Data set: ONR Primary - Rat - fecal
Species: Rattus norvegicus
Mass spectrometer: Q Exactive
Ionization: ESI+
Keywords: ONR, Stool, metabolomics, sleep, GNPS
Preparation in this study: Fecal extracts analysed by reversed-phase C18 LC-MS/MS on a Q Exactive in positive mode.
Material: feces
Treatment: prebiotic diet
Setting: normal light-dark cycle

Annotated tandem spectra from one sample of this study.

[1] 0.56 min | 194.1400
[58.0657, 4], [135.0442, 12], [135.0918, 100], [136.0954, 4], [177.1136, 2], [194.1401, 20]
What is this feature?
Likely formula C9H15N5 ([M+H]+, ion C9H16N5+). Confidence 0.92.
Peak formulas, by exact mass: 194.1401 = C9H16N5+ precursor; 135.0918 = C8H11N2+

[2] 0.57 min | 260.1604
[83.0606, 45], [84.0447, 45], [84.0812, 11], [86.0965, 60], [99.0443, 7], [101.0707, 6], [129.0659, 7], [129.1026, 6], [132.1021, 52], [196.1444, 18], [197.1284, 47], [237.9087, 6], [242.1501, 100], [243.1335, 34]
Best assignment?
Likely formula C11H21N3O4 ([M+H]+, ion C11H22N3O4+). Confidence 0.98.
Peak formulas, by exact mass: 243.1335 = C11H19N2O4+; 242.1501 = C11H20N3O3+; 197.1284 = C10H17N2O2+; 196.1444 = C10H18N3O+; 132.1021 = C6H14NO2+; 129.1026 = C6H13N2O+; 129.0659 = C5H9N2O2+; 101.0707 = C4H9N2O+; 99.0443 = C5H7O2+; 86.0965 = C5H12N+; 84.0812 = C5H10N+; 84.0447 = C4H6NO+; 83.0606 = C4H7N2+
Candidates for C11H21N3O4 [M+H]+, with the chance of each: Gln-Ile, CCC(C)C(NC(=O)C(N)CCC(N)=O)C(=O)O: 10%; Gln-Leu, CC(C)CC(NC(=O)C(N)CCC(N)=O)C(=O)O: 6%; not listed: 84%

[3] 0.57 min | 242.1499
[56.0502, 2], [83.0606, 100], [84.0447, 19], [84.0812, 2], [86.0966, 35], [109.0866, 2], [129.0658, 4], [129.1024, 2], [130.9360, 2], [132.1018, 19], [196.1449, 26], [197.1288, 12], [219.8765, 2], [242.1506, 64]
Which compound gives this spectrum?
Composition C11H20N3O3+; not identified further. Likely class: Carboxylic acids and derivatives. Confidence 0.99.
Peak formulas, by exact mass: 242.1506 = C11H20N3O3+ precursor; 197.1288 = C10H17N2O2+; 196.1449 = C10H18N3O+; 132.1018 = C6H14NO2+; 129.0658 = C5H9N2O2+; 86.0966 = C5H12N+; 84.0447 = C4H6NO+; 83.0606 = C4H7N2+

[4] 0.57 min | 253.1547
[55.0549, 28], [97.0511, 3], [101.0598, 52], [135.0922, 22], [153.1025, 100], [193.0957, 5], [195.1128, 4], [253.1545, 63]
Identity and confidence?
Composition C13H21N2O3+; not identified further. Confidence 0.97.
Peak formulas, by exact mass: 253.1545 = C13H21N2O3+ precursor; 195.1128 = C10H15N2O2+; 153.1025 = C8H13N2O+; 135.0922 = C8H11N2+; 101.0598 = C5H9O2+; 55.0549 = C4H7+

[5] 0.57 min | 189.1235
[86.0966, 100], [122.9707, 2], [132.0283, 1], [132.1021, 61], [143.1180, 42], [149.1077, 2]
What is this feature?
Likely formula C8H16N2O3 ([M+H]+, ion C8H17N2O3+). Confidence 0.98.
Peak formulas, by exact mass: 143.1180 = C7H15N2O+; 132.1021 = C6H14NO2+; 86.0966 = C5H12N+
Candidates for C8H16N2O3 [M+H]+, with the chance of each: Gly-Ile, CCC(C)C(NC(=O)CN)C(=O)O: 16%; Gly-Leu, CC(C)CC(NC(=O)CN)C(=O)O: 12%; not listed: 72%

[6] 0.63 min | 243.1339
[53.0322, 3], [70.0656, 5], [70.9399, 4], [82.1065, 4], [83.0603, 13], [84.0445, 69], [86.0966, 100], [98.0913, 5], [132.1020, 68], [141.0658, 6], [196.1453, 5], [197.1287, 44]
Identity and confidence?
Composition C11H19N2O4+; not identified further. Confidence 1.00.
Peak formulas, by exact mass: 197.1287 = C10H17N2O2+; 141.0658 = C6H9N2O2+; 132.1020 = C6H14NO2+; 86.0966 = C5H12N+; 84.0445 = C4H6NO+; 83.0603 = C4H7N2+; 70.0656 = C4H8N+

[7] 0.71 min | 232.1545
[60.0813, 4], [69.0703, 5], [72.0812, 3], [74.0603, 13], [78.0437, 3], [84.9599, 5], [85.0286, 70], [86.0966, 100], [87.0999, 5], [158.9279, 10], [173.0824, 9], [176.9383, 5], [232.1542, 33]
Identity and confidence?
Lipid: CAR 4:0 (C11H21NO4, [M+H]+). The spectrum gives chain length, not branching or attachment site.
Peak formulas, by exact mass: 232.1542 = C11H22NO4+ precursor; 86.0966 = C5H12N+; 85.0286 = C4H5O2+; 74.0603 = C3H8NO+; 69.0703 = C5H9+; 60.0813 = C3H10N+

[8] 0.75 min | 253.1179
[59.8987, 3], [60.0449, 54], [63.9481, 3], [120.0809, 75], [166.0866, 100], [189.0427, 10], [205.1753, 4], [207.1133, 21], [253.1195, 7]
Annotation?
Ser-phe, NC(CO)C(=O)NC(Cc1ccccc1)C(=O)O or a close isomer (C12H16N2O4, [M+H]+). Confidence 0.93.
Peak formulas, by exact mass: 253.1195 = C12H17N2O4+ precursor; 207.1133 = C11H15N2O2+; 166.0866 = C9H12NO2+; 120.0809 = C8H10N+; 60.0449 = C2H6NO+
Candidates for C12H16N2O4 [M+H]+, with the chance of each: Ser-phe, NC(CO)C(=O)NC(Cc1ccccc1)C(=O)O: 93%; not listed: 7%

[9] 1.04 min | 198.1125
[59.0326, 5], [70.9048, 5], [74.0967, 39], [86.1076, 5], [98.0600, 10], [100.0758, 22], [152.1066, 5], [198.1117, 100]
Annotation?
Composition C10H16NO3+; not identified further. Confidence 0.99.
Peak formulas, by exact mass: 198.1117 = C10H16NO3+ precursor; 152.1066 = C9H14NO+; 100.0758 = C5H10NO+; 98.0600 = C5H8NO+; 74.0967 = C4H12N+

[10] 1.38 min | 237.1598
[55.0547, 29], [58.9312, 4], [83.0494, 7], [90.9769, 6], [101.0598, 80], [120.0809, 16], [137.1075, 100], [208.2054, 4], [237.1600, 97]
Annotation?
Composition C13H21N2O2+; not identified further. Confidence 0.98.
Peak formulas, by exact mass: 237.1600 = C13H21N2O2+ precursor; 137.1075 = C8H13N2+; 120.0809 = C8H10N+; 101.0598 = C5H9O2+; 83.0494 = C5H7O+; 55.0547 = C4H7+

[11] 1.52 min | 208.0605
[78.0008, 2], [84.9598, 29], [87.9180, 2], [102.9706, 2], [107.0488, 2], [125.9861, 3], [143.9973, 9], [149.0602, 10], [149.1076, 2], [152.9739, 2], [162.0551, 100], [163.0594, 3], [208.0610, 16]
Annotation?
Likely formula C10H9NO4 ([M+H]+, ion C10H10NO4+). Confidence 0.90.
Peak formulas, by exact mass: 208.0610 = C10H10NO4+ precursor; 162.0551 = C9H8NO2+; 149.0602 = C9H9O2+

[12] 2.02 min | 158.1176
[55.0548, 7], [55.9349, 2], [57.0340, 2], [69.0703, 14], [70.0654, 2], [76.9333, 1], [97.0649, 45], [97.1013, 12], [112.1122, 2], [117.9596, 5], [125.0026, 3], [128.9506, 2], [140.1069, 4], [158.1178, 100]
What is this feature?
Composition C8H16NO2+; not identified further. Confidence 1.00.
Peak formulas, by exact mass: 158.1178 = C8H16NO2+ precursor; 140.1069 = C8H14NO+; 112.1122 = C7H14N+; 97.1013 = C7H13+; 97.0649 = C6H9O+; 70.0654 = C4H8N+; 69.0703 = C5H9+; 57.0340 = C3H5O+; 55.0548 = C4H7+

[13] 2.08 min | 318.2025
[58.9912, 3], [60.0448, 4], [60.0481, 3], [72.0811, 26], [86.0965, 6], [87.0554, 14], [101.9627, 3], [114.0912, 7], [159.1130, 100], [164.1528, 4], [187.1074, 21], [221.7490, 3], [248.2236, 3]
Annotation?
Likely formula C14H27N3O5 ([M+H]+, ion C14H28N3O5+). Likely class: Carboxylic acids and derivatives. Confidence 0.99.
Peak formulas, by exact mass: 187.1074 = C8H15N2O3+; 159.1130 = C7H15N2O2+; 114.0912 = C6H12NO+; 87.0554 = C3H7N2O+; 86.0965 = C5H12N+; 72.0811 = C4H10N+
Candidates for C14H27N3O5 [M+H]+, with the chance of each: Ser-Val-Leu, CC(C)CC(NC(=O)C(NC(=O)C(N)CO)C(C)C)C(=O)O: 15%; Ser-Val-Ile, CCC(C)C(NC(=O)C(NC(=O)C(N)CO)C(C)C)C(=O)O: 12%; not listed: 73%

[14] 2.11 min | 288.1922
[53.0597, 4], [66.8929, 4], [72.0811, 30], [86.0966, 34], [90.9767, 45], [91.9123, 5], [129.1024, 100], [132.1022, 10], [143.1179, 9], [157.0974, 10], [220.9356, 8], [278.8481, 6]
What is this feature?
Likely formula C13H25N3O4 ([M+H]+, ion C13H26N3O4+). Confidence 0.96.
Peak formulas, by exact mass: 157.0974 = C7H13N2O2+; 143.1179 = C7H15N2O+; 132.1022 = C6H14NO2+; 129.1024 = C6H13N2O+; 86.0966 = C5H12N+; 72.0811 = C4H10N+
Candidates for C13H25N3O4 [M+H]+, with the chance of each: Gly-Val-Leu, CC(C)CC(NC(=O)C(NC(=O)CN)C(C)C)C(=O)O: 32%; Gly-Val-Ile, CCC(C)C(NC(=O)C(NC(=O)CN)C(C)C)C(=O)O: 7%; not listed: 61%

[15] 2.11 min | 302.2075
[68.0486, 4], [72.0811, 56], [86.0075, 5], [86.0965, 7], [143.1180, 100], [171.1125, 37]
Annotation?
Likely formula C14H27N3O4 ([M+H]+, ion C14H28N3O4+). Confidence 0.97.
Peak formulas, by exact mass: 171.1125 = C8H15N2O2+; 143.1180 = C7H15N2O+; 86.0965 = C5H12N+; 72.0811 = C4H10N+; 68.0486 = C4H6N+
Candidates for C14H27N3O4 [M+H]+, with the chance of each: Ala-Val-Ile, CCC(C)C(NC(=O)C(NC(=O)C(C)N)C(C)C)C(=O)O: 17%; Ala-Val-Leu, CC(C)CC(NC(=O)C(NC(=O)C(C)N)C(C)C)C(=O)O: 12%; not listed: 71%

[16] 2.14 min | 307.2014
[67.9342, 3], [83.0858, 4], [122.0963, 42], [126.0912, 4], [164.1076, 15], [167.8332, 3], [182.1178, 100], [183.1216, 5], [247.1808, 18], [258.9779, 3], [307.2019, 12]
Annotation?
Ion formula probably C17H27N2O3+. Confidence 0.51.
Peak formulas, by exact mass: 307.2019 = C17H27N2O3+ precursor; 247.1808 = C15H23N2O+; 182.1178 = C10H16NO2+; 164.1076 = C10H14NO+; 122.0963 = C8H12N+; 83.0858 = C6H11+

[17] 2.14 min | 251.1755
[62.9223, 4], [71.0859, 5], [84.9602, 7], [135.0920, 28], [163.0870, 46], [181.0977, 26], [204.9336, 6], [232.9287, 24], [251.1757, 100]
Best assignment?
Likely formula C14H22N2O2 ([M+H]+, ion C14H23N2O2+). Likely class: Benzene and substituted derivatives. Confidence 0.90.
Peak formulas, by exact mass: 251.1757 = C14H23N2O2+ precursor; 181.0977 = C9H13N2O2+; 163.0870 = C9H11N2O+; 135.0920 = C8H11N2+; 71.0859 = C5H11+

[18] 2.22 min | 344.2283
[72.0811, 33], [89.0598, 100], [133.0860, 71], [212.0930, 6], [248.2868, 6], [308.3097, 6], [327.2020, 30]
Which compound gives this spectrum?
Composition C14H34NO8+; not identified further. Likely class: Organooxygen compounds. Confidence 1.00.
Peak formulas, by exact mass: 327.2020 = C14H31O8+; 133.0860 = C6H13O3+; 89.0598 = C4H9O2+

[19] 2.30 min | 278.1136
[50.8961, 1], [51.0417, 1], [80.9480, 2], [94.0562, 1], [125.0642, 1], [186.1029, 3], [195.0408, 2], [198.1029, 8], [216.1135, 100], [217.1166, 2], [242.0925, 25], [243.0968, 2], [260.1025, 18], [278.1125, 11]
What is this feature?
Likely formula C13H15N3O4 ([M+H]+, ion C13H16N3O4+). Confidence 0.72.
Peak formulas, by exact mass: 278.1125 = C13H16N3O4+ precursor; 260.1025 = C13H14N3O3+; 242.0925 = C13H12N3O2+; 216.1135 = C12H14N3O+; 198.1029 = C12H12N3+

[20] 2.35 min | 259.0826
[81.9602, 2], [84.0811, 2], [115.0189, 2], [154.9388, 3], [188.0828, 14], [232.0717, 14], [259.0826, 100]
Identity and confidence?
Likely formula C12H10N4O3 ([M+H]+, ion C12H11N4O3+). Confidence 0.94.
Peak formulas, by exact mass: 259.0826 = C12H11N4O3+ precursor; 232.0717 = C11H10N3O3+; 188.0828 = C10H10N3O+
Candidates for C12H10N4O3 [M+H]+, with the chance of each: 8-methoxy-7-methyl-1H-benzo[g]pteridine-2,4-dione, COc1cc2nc3[nH]c(=O)[nH]c(=O)c3nc2cc1C: 9%; 11-hydroxylumichrome, Cc1cc2nc3[nH]c(=O)[nH]c(=O)c3nc2cc1CO: 7%; not listed: 84%

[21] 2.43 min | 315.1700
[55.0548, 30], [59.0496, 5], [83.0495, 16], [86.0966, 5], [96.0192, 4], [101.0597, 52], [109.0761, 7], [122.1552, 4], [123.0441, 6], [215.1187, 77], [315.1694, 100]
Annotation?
Ion formula probably C18H23N2O3+. Confidence 0.70.
Peak formulas, by exact mass: 315.1694 = C18H23N2O3+ precursor; 215.1187 = C13H15N2O+; 123.0441 = C7H7O2+; 109.0761 = C6H9N2+; 101.0597 = C5H9O2+; 86.0966 = C5H12N+; 83.0495 = C5H7O+; 59.0496 = C3H7O+; 55.0548 = C4H7+

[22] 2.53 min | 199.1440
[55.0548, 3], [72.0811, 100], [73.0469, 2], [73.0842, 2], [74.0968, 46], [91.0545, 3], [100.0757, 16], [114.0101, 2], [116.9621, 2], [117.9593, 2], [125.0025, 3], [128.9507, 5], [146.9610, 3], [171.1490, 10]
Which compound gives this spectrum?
Composition C10H19N2O2+; not identified further. Confidence 1.00.
Peak formulas, by exact mass: 171.1490 = C9H19N2O+; 100.0757 = C5H10NO+; 74.0968 = C4H12N+; 72.0811 = C4H10N+
Candidates, with the chance of each: 3,6-Diisopropylpiperazine-2,5-dione, CC(C)C1NC(=O)C(C(C)C)NC1=O as [M+H]+: 18%; 3-propan-2-yl-6-propylpiperazine-2,5-dione, CCCC1NC(=O)C(C(C)C)NC1=O as [M+H]+: 4%; Valylvaline, CC(C)C(N)C(=O)NC(C(=O)O)C(C)C as [M+H-H2O]+: 4%; not listed: 74%

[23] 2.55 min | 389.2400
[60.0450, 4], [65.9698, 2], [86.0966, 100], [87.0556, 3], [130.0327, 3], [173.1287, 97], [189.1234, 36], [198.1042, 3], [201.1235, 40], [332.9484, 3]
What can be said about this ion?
Likely formula C17H32N4O6 ([M+H]+, ion C17H33N4O6+). Confidence 0.98.
Peak formulas, by exact mass: 201.1235 = C9H17N2O3+; 189.1234 = C8H17N2O3+; 173.1287 = C8H17N2O2+; 86.0966 = C5H12N+
Candidates for C17H32N4O6 [M+H]+, with the chance of each: CC(C)CC(NC(=O)C(N)CO)C(=O)NC(CC(C)C)C(=O)NCC(=O)O (in silico): 12%; CCC(C)C(NC(=O)C(N)CO)C(=O)NC(CC(C)C)C(=O)NCC(=O)O (in silico): 3%; not listed: 85%

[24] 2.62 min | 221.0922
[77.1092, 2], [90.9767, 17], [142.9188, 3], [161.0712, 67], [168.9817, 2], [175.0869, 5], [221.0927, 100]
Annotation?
Likely formula C11H12N2O3 ([M+H]+, ion C11H13N2O3+). Confidence 0.97.
Peak formulas, by exact mass: 221.0927 = C11H13N2O3+ precursor; 175.0869 = C10H11N2O+; 161.0712 = C9H9N2O+

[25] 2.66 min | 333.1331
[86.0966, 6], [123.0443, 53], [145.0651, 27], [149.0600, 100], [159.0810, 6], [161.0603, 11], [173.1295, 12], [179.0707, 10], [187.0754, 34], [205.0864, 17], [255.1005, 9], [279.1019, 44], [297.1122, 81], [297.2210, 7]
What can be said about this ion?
Composition C18H21O6+; not identified further. Confidence 1.00.
Peak formulas, by exact mass: 297.1122 = C18H17O4+; 279.1019 = C18H15O3+; 205.0864 = C12H13O3+; 187.0754 = C12H11O2+; 179.0707 = C10H11O3+; 161.0603 = C10H9O2+; 159.0810 = C11H11O+; 149.0600 = C9H9O2+; 145.0651 = C10H9O+; 123.0443 = C7H7O2+

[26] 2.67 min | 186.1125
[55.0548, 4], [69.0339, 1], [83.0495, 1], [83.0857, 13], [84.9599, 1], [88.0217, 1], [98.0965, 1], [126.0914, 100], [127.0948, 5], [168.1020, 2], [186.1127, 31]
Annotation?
Composition C9H16NO3+; not identified further. Confidence 0.99.
Peak formulas, by exact mass: 186.1127 = C9H16NO3+ precursor; 126.0914 = C7H12NO+; 83.0857 = C6H11+

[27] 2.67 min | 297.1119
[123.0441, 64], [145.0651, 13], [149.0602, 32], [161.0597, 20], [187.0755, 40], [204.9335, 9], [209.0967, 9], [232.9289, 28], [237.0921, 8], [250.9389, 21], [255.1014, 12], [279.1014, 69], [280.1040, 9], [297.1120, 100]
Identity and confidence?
Composition C18H17O4+; not identified further. Confidence 1.00.
Peak formulas, by exact mass: 297.1120 = C18H17O4+ precursor; 279.1014 = C18H15O3+; 255.1014 = C16H15O3+; 237.0921 = C16H13O2+; 209.0967 = C15H13O+; 187.0755 = C12H11O2+; 161.0597 = C10H9O2+; 149.0602 = C9H9O2+; 145.0651 = C10H9O+; 123.0441 = C7H7O2+

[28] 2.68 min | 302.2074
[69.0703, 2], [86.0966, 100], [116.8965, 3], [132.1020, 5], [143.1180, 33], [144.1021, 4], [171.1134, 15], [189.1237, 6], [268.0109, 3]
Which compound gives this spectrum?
Likely formula C14H27N3O4 ([M+H]+, ion C14H28N3O4+). Confidence 0.97.
Peak formulas, by exact mass: 189.1237 = C8H17N2O3+; 171.1134 = C8H15N2O2+; 143.1180 = C7H15N2O+; 132.1020 = C6H14NO2+; 86.0966 = C5H12N+
Candidates for C14H27N3O4 [M+H]+, with the chance of each: Gly-Ile-Ile, CCC(C)C(NC(=O)C(NC(=O)CN)C(C)CC)C(=O)O: 17%; Gly-Leu-Ile, CCC(C)C(NC(=O)C(CC(C)C)NC(=O)CN)C(=O)O: 5%; Gly-Ile-Leu, CCC(C)C(NC(=O)CN)C(=O)NC(CC(C)C)C(=O)O: 4%; not listed: 74%

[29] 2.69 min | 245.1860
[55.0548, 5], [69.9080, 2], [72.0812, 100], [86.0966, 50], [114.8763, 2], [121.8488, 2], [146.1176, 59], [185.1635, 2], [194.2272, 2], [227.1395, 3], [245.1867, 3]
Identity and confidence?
Likely formula C12H24N2O3 ([M+H]+, ion C12H25N2O3+). Confidence 0.99.
Peak formulas, by exact mass: 245.1867 = C12H25N2O3+ precursor; 146.1176 = C7H16NO2+; 86.0966 = C5H12N+; 72.0812 = C4H10N+; 55.0548 = C4H7+

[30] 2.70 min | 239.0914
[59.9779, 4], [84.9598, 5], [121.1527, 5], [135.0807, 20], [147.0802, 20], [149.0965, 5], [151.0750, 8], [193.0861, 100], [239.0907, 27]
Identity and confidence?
Likely formula C12H14O5 ([M+H]+, ion C12H15O5+). Confidence 0.84.
Peak formulas, by exact mass: 239.0907 = C12H15O5+ precursor; 193.0861 = C11H13O3+; 151.0750 = C9H11O2+; 149.0965 = C10H13O+; 147.0802 = C10H11O+; 135.0807 = C9H11O+

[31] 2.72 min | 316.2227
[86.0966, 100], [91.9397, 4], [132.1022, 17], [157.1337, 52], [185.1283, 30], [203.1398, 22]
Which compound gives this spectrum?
Likely formula C15H29N3O4 ([M+H]+, ion C15H30N3O4+). Confidence 1.00.
Peak formulas, by exact mass: 203.1398 = C9H19N2O3+; 185.1283 = C9H17N2O2+; 157.1337 = C8H17N2O+; 132.1022 = C6H14NO2+; 86.0966 = C5H12N+
Candidates for C15H29N3O4 [M+H]+, with the chance of each: Leu-Ala-Leu, CC(C)CC(N)C(=O)NC(C)C(=O)NC(CC(C)C)C(=O)O: 13%; not listed: 87%

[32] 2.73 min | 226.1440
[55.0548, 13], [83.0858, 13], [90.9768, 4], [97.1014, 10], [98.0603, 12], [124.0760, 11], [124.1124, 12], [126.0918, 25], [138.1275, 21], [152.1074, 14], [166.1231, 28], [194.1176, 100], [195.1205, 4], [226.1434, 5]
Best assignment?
Likely formula C12H19NO3 ([M+H]+, ion C12H20NO3+). Confidence 0.88.
Peak formulas, by exact mass: 226.1434 = C12H20NO3+ precursor; 194.1176 = C11H16NO2+; 166.1231 = C10H16NO+; 152.1074 = C9H14NO+; 138.1275 = C9H16N+; 126.0918 = C7H12NO+; 124.1124 = C8H14N+; 124.0760 = C7H10NO+; 98.0603 = C5H8NO+; 97.1014 = C7H13+; 83.0858 = C6H11+; 55.0548 = C4H7+

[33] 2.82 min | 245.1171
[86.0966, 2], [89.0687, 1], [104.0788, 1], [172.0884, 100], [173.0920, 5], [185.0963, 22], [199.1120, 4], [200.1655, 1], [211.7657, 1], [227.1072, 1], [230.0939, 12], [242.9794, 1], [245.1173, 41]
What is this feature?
Composition C15H17O3+; not identified further. Confidence 0.99.
Peak formulas, by exact mass: 245.1173 = C15H17O3+ precursor; 230.0939 = C14H14O3+•; 199.1120 = C14H15O+; 185.0963 = C13H13O+; 172.0884 = C12H12O+•
